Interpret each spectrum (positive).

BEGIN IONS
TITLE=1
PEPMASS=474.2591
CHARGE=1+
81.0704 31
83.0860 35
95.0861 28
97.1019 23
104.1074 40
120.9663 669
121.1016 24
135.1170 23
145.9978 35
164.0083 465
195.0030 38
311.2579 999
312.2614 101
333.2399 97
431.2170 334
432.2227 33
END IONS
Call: Likely formula C21H42NO7P ([M+Na]+, ion C21H42NNaO7P+). It comes off at 18.2 min.
Fragment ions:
  104.1074 = C5H14NO+
  164.0083 = C2H8NNaO4P+
  311.2579 = C19H35O3+
  333.2399 = C19H34NaO3+
  431.2170 = C19H37NaO7P+

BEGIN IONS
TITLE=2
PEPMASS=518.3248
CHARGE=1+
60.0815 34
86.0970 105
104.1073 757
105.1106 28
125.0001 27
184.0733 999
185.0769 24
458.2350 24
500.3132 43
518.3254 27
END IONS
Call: Level 3: LPC 18:3 | C26H48NO7P | [M+H]+. It comes off at 18.3 min.
Fragment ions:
  86.0970 = C5H12N+
  104.1073 = C5H14NO+
  184.0733 = C5H15NO4P+
  500.3132 = C26H47NO6P+
  518.3254 = C26H49NO7P+ (precursor)

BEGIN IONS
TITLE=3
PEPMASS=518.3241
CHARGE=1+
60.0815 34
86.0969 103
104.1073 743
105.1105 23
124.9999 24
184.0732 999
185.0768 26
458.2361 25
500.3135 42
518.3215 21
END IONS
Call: Lipid: LPC 18:3 (C26H48NO7P, [M+H]+). Double-bond position and branching are not determined. It comes off at 18.5 min.
Fragment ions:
  86.0969 = C5H12N+
  104.1073 = C5H14NO+
  184.0732 = C5H15NO4P+
  500.3135 = C26H47NO6P+
  518.3215 = C26H49NO7P+ (precursor)

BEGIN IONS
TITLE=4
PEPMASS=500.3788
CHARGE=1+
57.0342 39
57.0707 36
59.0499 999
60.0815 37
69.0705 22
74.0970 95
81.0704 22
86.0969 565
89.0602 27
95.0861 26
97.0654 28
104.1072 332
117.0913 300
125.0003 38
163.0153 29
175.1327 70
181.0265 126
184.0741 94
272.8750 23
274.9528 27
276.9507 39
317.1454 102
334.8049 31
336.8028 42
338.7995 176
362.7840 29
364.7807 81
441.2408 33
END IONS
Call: Composition C24H54NO9+; not identified further. Likely class: Organooxygen compounds. It comes off at 18.6 min.
Fragment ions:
  59.0499 = C3H7O+
  117.0913 = C6H13O2+
  175.1327 = C9H19O3+

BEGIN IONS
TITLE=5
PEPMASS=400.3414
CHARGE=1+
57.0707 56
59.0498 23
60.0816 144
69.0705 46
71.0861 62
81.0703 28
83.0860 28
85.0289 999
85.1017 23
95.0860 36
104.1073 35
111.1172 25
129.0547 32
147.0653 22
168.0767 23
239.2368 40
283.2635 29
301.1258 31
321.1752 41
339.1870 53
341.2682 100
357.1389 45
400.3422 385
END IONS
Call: [M+H]+ of CAR 16:0, C23H45NO4 (rule-based lipid annotation). It comes off at 18.5 min.
Fragment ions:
  57.0707 = C4H9+
  60.0816 = C3H10N+
  69.0705 = C5H9+
  71.0861 = C5H11+
  85.0289 = C4H5O2+
  239.2368 = C16H31O+
  400.3422 = C23H46NO4+ (precursor)

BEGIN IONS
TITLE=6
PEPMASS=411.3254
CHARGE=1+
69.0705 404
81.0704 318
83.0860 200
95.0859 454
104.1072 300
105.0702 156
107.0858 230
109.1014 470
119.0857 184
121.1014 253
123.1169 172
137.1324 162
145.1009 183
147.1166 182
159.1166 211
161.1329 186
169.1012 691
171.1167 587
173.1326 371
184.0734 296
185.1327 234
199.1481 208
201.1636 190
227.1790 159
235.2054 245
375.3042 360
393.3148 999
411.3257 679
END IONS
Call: Composition C28H43O2+; not identified further. It comes off at 18.5 min.
Fragment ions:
  69.0705 = C5H9+
  81.0704 = C6H9+
  83.0860 = C6H11+
  95.0859 = C7H11+
  105.0702 = C8H9+
  107.0858 = C8H11+
  109.1014 = C8H13+
  119.0857 = C9H11+
  121.1014 = C9H13+
  123.1169 = C9H15+
  137.1324 = C10H17+
  145.1009 = C11H13+
  147.1166 = C11H15+
  159.1166 = C12H15+
  161.1329 = C12H17+
  169.1012 = C13H13+
  171.1167 = C13H15+
  173.1326 = C13H17+
  185.1327 = C14H17+
  199.1481 = C15H19+
  201.1636 = C15H21+
  235.2054 = C16H27O+
  393.3148 = C28H41O+
  411.3257 = C28H43O2+ (precursor)

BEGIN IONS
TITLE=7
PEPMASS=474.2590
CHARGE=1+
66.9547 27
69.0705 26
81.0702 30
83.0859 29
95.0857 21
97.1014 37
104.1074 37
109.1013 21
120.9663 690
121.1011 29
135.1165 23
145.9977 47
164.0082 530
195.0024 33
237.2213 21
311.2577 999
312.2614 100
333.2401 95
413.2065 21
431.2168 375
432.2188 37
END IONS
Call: Likely formula C21H42NO7P ([M+Na]+, ion C21H42NNaO7P+). Likely class: Glycerophospholipids. It comes off at 18.5 min.
Fragment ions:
  145.9977 = C2H6NNaO3P+
  164.0082 = C2H8NNaO4P+
  311.2577 = C17H36NaO3+
  333.2401 = C19H34NaO3+
  431.2168 = C19H37NaO7P+

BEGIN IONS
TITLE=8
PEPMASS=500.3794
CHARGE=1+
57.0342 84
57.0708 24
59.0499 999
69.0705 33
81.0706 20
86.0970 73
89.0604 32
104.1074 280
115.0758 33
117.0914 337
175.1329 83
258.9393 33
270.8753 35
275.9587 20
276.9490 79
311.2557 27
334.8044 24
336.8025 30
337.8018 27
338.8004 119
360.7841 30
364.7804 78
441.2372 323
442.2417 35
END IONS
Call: Composition C24H54NO9+; not identified further. It comes off at 18.0 min.
Fragment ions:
  57.0342 = C3H5O+
  59.0499 = C3H7O+
  117.0914 = C6H13O2+
  175.1329 = C9H19O3+

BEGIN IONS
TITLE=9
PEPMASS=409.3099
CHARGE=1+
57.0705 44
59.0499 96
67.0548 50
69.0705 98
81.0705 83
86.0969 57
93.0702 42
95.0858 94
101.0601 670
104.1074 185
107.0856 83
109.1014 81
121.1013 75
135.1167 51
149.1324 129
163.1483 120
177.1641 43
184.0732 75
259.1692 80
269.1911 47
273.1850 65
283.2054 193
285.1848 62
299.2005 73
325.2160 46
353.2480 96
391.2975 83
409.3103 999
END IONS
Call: Ion formula probably C28H41O2+. It comes off at 18.3 min.
Fragment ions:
  57.0705 = C4H9+
  59.0499 = C3H7O+
  67.0548 = C5H7+
  69.0705 = C5H9+
  81.0705 = C6H9+
  93.0702 = C7H9+
  95.0858 = C7H11+
  101.0601 = C5H9O2+
  107.0856 = C8H11+
  109.1014 = C8H13+
  121.1013 = C9H13+
  135.1167 = C10H15+
  149.1324 = C11H17+
  163.1483 = C12H19+
  177.1641 = C13H21+
  259.1692 = C17H23O2+
  269.1911 = C19H25O+
  273.1850 = C18H25O2+
  283.2054 = C20H27O+
  285.1848 = C19H25O2+
  299.2005 = C20H27O2+
  325.2160 = C22H29O2+
  353.2480 = C24H33O2+
  409.3103 = C28H41O2+ (precursor)

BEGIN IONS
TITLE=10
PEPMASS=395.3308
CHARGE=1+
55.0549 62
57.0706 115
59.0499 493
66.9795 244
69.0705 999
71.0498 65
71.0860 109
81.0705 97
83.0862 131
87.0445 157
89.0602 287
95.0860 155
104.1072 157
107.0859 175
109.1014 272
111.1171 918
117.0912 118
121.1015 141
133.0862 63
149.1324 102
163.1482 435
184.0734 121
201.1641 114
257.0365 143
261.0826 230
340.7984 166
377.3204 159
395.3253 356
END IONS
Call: Ion formula probably C28H43O+. It comes off at 18.5 min.
Fragment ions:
  55.0549 = C4H7+
  57.0706 = C4H9+
  59.0499 = C3H7O+
  69.0705 = C5H9+
  71.0498 = C4H7O+
  71.0860 = C5H11+
  81.0705 = C6H9+
  83.0862 = C6H11+
  95.0860 = C7H11+
  107.0859 = C8H11+
  109.1014 = C8H13+
  111.1171 = C8H15+
  121.1015 = C9H13+
  149.1324 = C11H17+
  163.1482 = C12H19+
  201.1641 = C15H21+
  377.3204 = C28H41+

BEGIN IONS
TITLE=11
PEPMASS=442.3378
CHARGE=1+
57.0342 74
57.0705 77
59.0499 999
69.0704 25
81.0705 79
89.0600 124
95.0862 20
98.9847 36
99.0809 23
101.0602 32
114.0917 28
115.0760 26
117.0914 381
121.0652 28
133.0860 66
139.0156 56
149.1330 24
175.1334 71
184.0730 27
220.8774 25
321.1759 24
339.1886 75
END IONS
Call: PPG (7), CC(O)COC(C)COC(C)COC(C)COC(C)COC(C)COC(C)CO or a close isomer (C21H44O8, [M+NH4]+). Likely class: Organooxygen compounds. It comes off at 18.0 min.
Ranked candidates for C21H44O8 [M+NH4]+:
  PPG (7), CC(O)COC(C)COC(C)COC(C)COC(C)COC(C)COC(C)CO: 0.33
  CC(O)COCC(C)OCC(C)OCC(C)OCC(C)OCC(C)OCC(C)O: 0.06
  not listed: 0.61
Fragment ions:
  57.0342 = C3H5O+
  57.0705 = C4H9+
  59.0499 = C3H7O+
  81.0705 = C6H9+
  89.0600 = C4H9O2+
  117.0914 = C6H13O2+
  133.0860 = C6H13O3+
  175.1334 = C9H19O3+

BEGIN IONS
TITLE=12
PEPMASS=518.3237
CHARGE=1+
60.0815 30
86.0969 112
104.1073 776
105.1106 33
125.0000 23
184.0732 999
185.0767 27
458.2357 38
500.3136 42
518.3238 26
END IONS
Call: Lipid: LPC 18:3 (C26H48NO7P, [M+H]+). Double-bond position and branching are not determined. It comes off at 18.2 min.
Fragment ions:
  86.0969 = C5H12N+
  104.1073 = C5H14NO+
  184.0732 = C5H15NO4P+
  500.3136 = C26H47NO6P+
  518.3238 = C26H49NO7P+ (precursor)

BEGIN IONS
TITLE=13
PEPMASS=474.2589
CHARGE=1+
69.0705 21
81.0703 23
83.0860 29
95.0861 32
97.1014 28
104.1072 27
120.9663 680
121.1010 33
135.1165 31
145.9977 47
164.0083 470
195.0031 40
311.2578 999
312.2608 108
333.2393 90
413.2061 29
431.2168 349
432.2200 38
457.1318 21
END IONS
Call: Likely formula C21H42NO7P ([M+Na]+, ion C21H42NNaO7P+). Likely class: Glycerophospholipids. It comes off at 18.6 min.
Fragment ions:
  145.9977 = C2H6NNaO3P+
  164.0083 = C2H8NNaO4P+
  431.2168 = C19H37NaO7P+

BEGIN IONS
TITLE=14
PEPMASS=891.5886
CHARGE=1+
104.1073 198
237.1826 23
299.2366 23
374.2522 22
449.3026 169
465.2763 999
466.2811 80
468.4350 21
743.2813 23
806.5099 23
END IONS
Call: Unknown. It comes off at 18.6 min.

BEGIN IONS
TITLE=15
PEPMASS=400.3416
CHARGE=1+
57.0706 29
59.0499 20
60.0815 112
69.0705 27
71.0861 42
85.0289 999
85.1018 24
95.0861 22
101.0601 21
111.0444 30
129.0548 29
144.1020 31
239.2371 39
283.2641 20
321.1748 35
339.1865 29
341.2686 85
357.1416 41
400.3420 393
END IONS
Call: Composition C23H46NO4+; not identified further. Likely class: Fatty Acyls. It comes off at 18.6 min.
Fragment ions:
  60.0815 = C3H10N+
  71.0861 = C5H11+
  85.0289 = C4H5O2+
  341.2686 = C20H37O4+
  400.3420 = C23H46NO4+ (precursor)

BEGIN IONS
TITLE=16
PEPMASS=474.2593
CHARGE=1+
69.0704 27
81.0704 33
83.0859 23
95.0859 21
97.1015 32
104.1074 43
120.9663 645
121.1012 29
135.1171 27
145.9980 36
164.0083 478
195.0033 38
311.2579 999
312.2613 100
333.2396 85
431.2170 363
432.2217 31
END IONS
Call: Likely formula C21H42NO7P ([M+Na]+, ion C21H42NNaO7P+). Likely class: Glycerophospholipids. It comes off at 18.3 min.
Fragment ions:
  104.1074 = C5H14NO+
  164.0083 = C2H8NNaO4P+
  311.2579 = C19H35O3+
  431.2170 = C19H37NaO7P+

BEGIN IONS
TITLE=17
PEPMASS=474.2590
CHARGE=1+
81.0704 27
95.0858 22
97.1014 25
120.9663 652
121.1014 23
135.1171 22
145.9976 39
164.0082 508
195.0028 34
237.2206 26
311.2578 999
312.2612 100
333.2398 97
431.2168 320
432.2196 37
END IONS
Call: Likely formula C21H42NO7P ([M+Na]+, ion C21H42NNaO7P+). Likely class: Glycerophospholipids. It comes off at 18.0 min.
Fragment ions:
  164.0082 = C2H8NNaO4P+
  333.2398 = C19H34NaO3+
  431.2168 = C19H37NaO7P+

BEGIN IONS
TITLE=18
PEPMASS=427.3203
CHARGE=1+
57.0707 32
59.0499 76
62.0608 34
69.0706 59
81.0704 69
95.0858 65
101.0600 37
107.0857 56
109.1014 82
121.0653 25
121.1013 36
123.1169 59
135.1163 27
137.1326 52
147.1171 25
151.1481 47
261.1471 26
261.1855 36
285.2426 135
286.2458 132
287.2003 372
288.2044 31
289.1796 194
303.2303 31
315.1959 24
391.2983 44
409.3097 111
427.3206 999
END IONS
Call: Composition C28H43O3+; not identified further. It comes off at 18.5 min.
Fragment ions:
  57.0707 = C4H9+
  59.0499 = C3H7O+
  69.0706 = C5H9+
  81.0704 = C6H9+
  95.0858 = C7H11+
  101.0600 = C5H9O2+
  107.0857 = C8H11+
  109.1014 = C8H13+
  121.0653 = C8H9O+
  121.1013 = C9H13+
  123.1169 = C9H15+
  135.1163 = C10H15+
  137.1326 = C10H17+
  147.1171 = C11H15+
  151.1481 = C11H19+
  261.1855 = C17H25O2+
  285.2426 = C17H33O3+
  287.2003 = C19H27O2+
  289.1796 = C18H25O3+
  315.1959 = C20H27O3+
  409.3097 = C28H41O2+
  427.3206 = C28H43O3+ (precursor)

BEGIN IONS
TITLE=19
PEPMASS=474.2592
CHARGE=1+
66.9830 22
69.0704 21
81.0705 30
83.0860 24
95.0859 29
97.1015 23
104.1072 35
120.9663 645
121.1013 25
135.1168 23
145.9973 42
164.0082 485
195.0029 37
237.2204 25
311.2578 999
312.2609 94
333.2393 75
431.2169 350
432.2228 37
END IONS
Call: Likely formula C21H42NO7P ([M+Na]+, ion C21H42NNaO7P+). Likely class: Glycerophospholipids. It comes off at 18.4 min.
Fragment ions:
  145.9973 = C2H6NNaO3P+
  164.0082 = C2H8NNaO4P+
  431.2169 = C19H37NaO7P+

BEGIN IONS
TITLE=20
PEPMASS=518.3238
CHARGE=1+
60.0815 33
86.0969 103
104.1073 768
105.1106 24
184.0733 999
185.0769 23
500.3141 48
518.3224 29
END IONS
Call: Fragments are those of a lysophosphatidylcholine. Mass fits LPC 18:3, C26H48NO7P, as [M+H]+. Double-bond position and branching are not determined. It comes off at 18.4 min.
Fragment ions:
  86.0969 = C5H12N+
  104.1073 = C5H14NO+
  184.0733 = C5H15NO4P+
  500.3141 = C26H47NO6P+
  518.3224 = C26H49NO7P+ (precursor)

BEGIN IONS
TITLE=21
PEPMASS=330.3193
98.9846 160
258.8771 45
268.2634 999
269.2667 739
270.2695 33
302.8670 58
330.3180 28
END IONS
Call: Unknown. It comes off at 18.0 min.

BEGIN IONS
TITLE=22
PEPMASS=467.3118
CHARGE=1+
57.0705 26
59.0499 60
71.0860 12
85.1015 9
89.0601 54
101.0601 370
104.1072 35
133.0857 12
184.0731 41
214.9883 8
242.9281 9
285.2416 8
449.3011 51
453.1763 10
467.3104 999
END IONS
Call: Best formula C25H42N2O6 as [M+H]+; not identified further. It comes off at 18.0 min.
Fragment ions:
  57.0705 = C4H9+
  59.0499 = C3H7O+
  101.0601 = C5H9O2+
  104.1072 = C5H14NO+
  184.0731 = C9H12O4+•
  449.3011 = C25H41N2O5+
  467.3104 = C25H43N2O6+ (precursor)

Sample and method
Organism or sample type: Bathymodiolus azoricus
MS platform: Q Exactive
Preparation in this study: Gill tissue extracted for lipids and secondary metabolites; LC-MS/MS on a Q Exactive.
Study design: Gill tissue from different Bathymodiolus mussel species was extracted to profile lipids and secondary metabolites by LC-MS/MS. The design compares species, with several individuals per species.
Sample metadata: material: gill tissue
Data set: Bathymodiolus comp
Repository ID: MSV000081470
